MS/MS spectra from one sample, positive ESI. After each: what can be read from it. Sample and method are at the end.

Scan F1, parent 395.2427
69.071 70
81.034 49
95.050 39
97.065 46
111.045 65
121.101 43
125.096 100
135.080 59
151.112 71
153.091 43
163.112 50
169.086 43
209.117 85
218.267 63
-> Assigned ions: 209.117 C12H17O3+, 125.096 C8H13O+. The ion is C22H35O6+. Confidence 0.99. tR 4.6 min.

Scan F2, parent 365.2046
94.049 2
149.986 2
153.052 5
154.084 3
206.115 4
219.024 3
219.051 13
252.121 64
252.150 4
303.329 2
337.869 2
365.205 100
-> C17H30N2NaO5+; most likely C17H30N2O5 as [M+Na]+. No structure assigned. Likely class: Carboxylic acids and derivatives. Confidence 0.94. tR 4.7 min.

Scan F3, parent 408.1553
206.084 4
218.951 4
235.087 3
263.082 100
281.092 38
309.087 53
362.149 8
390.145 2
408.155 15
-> C22H22N3O5+; most likely C22H21N3O5 as [M+H]+. No structure assigned. Confidence 0.96. tR 4.7 min.
Candidates for C22H21N3O5 [M+H]+, with the chance of each: CC(C)C(NC(=O)c1cc2c([nH]c3ccccc32)c(-c2ccc(CO)o2)n1)C(=O)O (in silico) 0.23; not listed 0.77

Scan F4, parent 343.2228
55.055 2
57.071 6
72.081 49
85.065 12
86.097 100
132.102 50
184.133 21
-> Assigned ions: 184.133 C10H18NO2+, 132.102 C6H14NO2+, 86.097 C5H12N+, 85.065 C5H9O+, 72.081 C4H10N+, 57.071 C4H9+. C17H31N2O5+; most likely C17H30N2O5 as [M+H]+. No structure assigned. Likely class: Carboxylic acids and derivatives. Confidence 0.96. tR 4.7 min.

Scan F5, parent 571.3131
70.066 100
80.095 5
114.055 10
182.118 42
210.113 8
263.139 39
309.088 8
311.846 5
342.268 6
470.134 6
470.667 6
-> Not annotated. tR 4.7 min.

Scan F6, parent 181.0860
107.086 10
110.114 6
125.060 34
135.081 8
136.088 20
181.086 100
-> Peaks explained: 135.081 C9H11O+, 125.060 C7H9O2+, 107.086 C8H11+. The ion is C10H13O3+. Confidence 1.00. tR 4.7 min.

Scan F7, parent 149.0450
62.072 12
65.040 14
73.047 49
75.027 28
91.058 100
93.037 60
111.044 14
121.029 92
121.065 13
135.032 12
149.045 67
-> No annotation. tR 4.8 min.

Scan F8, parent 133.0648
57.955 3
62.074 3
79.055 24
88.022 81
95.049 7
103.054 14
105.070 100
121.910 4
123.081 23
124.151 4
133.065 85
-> Peaks explained: 105.070 C8H9+, 103.054 C8H7+, 95.049 C6H7O+, 79.055 C6H7+. The ion is C9H9O+. Confidence 1.00. tR 4.9 min.

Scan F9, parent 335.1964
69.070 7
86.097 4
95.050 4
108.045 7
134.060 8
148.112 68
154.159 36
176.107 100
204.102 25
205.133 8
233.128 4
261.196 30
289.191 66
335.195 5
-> Fragment formulas: 289.191 C17H25N2O2+, 261.196 C16H25N2O+, 204.102 C12H14NO2+, 176.107 C11H14NO+, 154.159 C10H20N+, 148.112 C10H14N+. C18H27N2O4+; most likely C18H26N2O4 as [M+H]+. No structure assigned. Confidence 0.86. tR 4.9 min.

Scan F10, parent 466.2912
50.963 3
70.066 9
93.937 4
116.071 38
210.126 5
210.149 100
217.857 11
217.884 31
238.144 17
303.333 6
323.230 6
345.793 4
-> No annotation. tR 4.9 min.

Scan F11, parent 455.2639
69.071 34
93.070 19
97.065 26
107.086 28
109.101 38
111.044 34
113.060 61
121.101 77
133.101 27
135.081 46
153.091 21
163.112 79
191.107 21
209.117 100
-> The ion is C24H39O8+. Confidence 0.99. tR 4.9 min.

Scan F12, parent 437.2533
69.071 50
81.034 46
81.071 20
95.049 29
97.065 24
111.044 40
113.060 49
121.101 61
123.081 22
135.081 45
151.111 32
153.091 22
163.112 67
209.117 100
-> Assigned ions: 209.117 C12H17O3+, 163.112 C11H15O+, 121.101 C9H13+, 69.071 C5H9+. The ion is C24H37O7+. Confidence 0.91. tR 4.9 min.

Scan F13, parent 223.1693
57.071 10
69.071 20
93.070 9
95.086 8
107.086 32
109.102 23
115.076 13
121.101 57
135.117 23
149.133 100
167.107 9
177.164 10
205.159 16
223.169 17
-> The ion is C14H23O2+. Confidence 1.00. tR 4.9 min.

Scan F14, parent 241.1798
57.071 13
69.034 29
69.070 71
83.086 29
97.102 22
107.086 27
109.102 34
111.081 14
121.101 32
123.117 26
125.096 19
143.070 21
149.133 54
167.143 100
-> Peaks explained: 167.143 C11H19O+, 149.133 C11H17+, 69.070 C5H9+. The ion is C14H25O3+. Confidence 0.99. tR 4.9 min.

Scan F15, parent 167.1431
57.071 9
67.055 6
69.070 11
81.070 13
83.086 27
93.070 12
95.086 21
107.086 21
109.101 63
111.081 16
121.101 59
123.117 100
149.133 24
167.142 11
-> Main product ions: 123.117 C9H15+, 121.101 C9H13+, 109.101 C8H13+, 83.086 C6H11+. The ion is C11H19O+. Confidence 1.00. Co-elutes with F14, which gives this ion as a fragment: possibly formed in the source. tR 4.9 min.

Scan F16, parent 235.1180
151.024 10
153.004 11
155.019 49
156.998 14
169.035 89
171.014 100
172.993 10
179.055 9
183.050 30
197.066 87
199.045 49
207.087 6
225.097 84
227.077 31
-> Unknown. tR 4.9 min.

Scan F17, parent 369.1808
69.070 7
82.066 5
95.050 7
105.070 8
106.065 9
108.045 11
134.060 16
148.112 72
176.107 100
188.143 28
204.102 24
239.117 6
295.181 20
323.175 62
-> Peaks explained: 323.175 C20H23N2O2+, 176.107 C11H14NO+, 148.112 C10H14N+. C21H25N2O4+; most likely C21H24N2O4 as [M+H]+. No structure assigned. Likely class: Carboxylic acids and derivatives. Confidence 0.80. tR 4.9 min.

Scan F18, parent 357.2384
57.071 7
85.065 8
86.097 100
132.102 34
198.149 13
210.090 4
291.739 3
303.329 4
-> Fragments: 198.149 C11H20NO2+, 132.102 C6H14NO2+, 86.097 C5H12N+, 85.065 C5H9O+. C18H33N2O5+; most likely C18H32N2O5 as [M+H]+. No structure assigned. Likely class: Carboxylic acids and derivatives. Confidence 0.99. tR 4.9 min.

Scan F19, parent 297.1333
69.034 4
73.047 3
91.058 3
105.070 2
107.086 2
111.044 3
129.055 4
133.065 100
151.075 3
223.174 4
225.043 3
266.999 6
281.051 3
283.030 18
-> Fragment formulas: 133.065 C9H9O+, 129.055 C6H9O3+, 69.034 C4H5O+. C15H21O6+; most likely C15H20O6 as [M+H]+. No structure assigned. Likely class: Benzene and substituted derivatives. Confidence 0.93. tR 4.9 min.

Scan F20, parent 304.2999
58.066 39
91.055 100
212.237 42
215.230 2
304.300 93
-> Main product ions: 212.237 C14H30N+, 91.055 C7H7+, 58.066 C3H8N+. Benzododecinium, CCCCCCCCCCCC[N+](C)(C)Cc1ccccc1 or a close isomer (C21H38N, [M]+). Likely class: Benzene and substituted derivatives. Confidence 0.97. tR 5.0 min.
Candidates for C21H38N [M]+, with the chance of each: Benzododecinium, CCCCCCCCCCCC[N+](C)(C)Cc1ccccc1 0.97; not listed 0.03

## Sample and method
Organisms in the study include: Botrytis cinerea, Bacillus subtilis
Acquired on: Q Exactive HF
Study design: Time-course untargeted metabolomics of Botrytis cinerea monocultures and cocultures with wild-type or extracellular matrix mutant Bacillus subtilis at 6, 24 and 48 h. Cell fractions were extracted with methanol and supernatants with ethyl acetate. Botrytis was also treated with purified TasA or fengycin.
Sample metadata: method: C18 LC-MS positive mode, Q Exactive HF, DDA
Data set: Botrytis-Bacillus - Interaction
